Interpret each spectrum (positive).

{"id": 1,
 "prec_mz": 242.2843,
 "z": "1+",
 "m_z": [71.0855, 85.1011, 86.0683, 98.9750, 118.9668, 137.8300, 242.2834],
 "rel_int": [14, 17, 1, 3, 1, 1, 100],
 "annotation": ["C5H11+", "C6H13+", "", "", "", "", "C16H36N+ (precursor)"]}
Result: The ion is C16H36N+. Likely class: Organonitrogen compounds. Estimated probability 1.00. Retention 59 s.

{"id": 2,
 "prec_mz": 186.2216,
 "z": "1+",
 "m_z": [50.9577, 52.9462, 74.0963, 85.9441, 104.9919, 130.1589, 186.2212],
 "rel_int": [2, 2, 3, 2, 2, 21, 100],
 "annotation": ["", "", "C4H12N+", "", "", "C8H20N+ (C4H8 lost)", "C12H28N+ (precursor)"]}
Result: The ion is C12H28N+. Likely class: Organonitrogen compounds. Estimated probability 1.00. Retention 64 s.

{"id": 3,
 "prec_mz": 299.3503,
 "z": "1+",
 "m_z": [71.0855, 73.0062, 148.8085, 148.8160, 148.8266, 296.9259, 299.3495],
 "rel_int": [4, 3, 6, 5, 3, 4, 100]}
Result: Unassigned. Retention 71 s.

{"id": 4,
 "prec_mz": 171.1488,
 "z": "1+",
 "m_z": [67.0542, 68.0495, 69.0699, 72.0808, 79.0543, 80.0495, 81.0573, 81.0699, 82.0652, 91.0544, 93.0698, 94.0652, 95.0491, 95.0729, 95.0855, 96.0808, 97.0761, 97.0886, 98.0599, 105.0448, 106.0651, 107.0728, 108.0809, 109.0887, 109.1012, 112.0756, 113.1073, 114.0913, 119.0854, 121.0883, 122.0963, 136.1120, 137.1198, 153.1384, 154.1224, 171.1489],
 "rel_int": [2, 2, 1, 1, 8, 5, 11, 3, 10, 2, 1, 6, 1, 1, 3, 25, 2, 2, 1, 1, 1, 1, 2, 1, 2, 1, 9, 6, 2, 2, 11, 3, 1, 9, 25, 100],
 "annotation": ["C5H7+", "C4H6N+", "C5H9+", "C4H10N+ (C5H9NO lost)", "C6H7+ (C3H12N2O lost)", "C5H6N+ (C4H13NO lost)", "", "C6H9+ (C3H10N2O lost)", "C5H8N+ (C4H11NO lost)", "C7H7+ (C2H12N2O lost)", "C7H9+ (C2H10N2O lost)", "C6H8N+ (C3H11NO lost)", "", "", "C7H11+ (C2H8N2O lost)", "C6H10N+ (C3H9NO lost)", "C5H9N2+ (C4H10O lost)", "", "", "", "", "", "C7H10N+ (C2H9NO lost)", "", "C8H13+ (CH6N2O lost)", "C6H10NO+ (C3H9N lost)", "C6H13N2+ (C3H6O lost)", "C6H12NO+ (C3H7N lost)", "", "", "C8H12N+ (CH7NO lost)", "C9H14N+ (H2O + NH3 lost)", "", "C9H17N2+ (H2O lost)", "C9H16NO+ (NH3 lost)", "C9H19N2O+ (precursor)"]}
Result: Likely formula C9H18N2O ([M+H]+, ion C9H19N2O+). Estimated probability 0.99. Retention 87 s.

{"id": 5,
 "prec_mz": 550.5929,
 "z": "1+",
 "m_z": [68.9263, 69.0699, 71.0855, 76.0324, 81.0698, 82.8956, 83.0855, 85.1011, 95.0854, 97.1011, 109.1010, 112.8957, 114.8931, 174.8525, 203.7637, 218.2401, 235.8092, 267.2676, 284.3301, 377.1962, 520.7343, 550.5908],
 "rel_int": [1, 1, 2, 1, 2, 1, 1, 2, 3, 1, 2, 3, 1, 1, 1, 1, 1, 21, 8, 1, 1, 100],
 "annotation": ["", "C5H9+", "C5H11+", "", "C6H9+", "", "C6H11+", "C6H13+", "C7H11+", "C7H13+", "C8H13+", "", "", "", "", "", "", "C18H35O+", "C19H42N+", "", "", "C37H76NO+ (precursor)"]}
Result: The ion is C37H76NO+. Estimated probability 0.92. Retention 95 s.

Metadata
MS platform: Thermo Fusion
Sample metadata: run type: standard; material: metabolite standards; method: positive ion mode
Study: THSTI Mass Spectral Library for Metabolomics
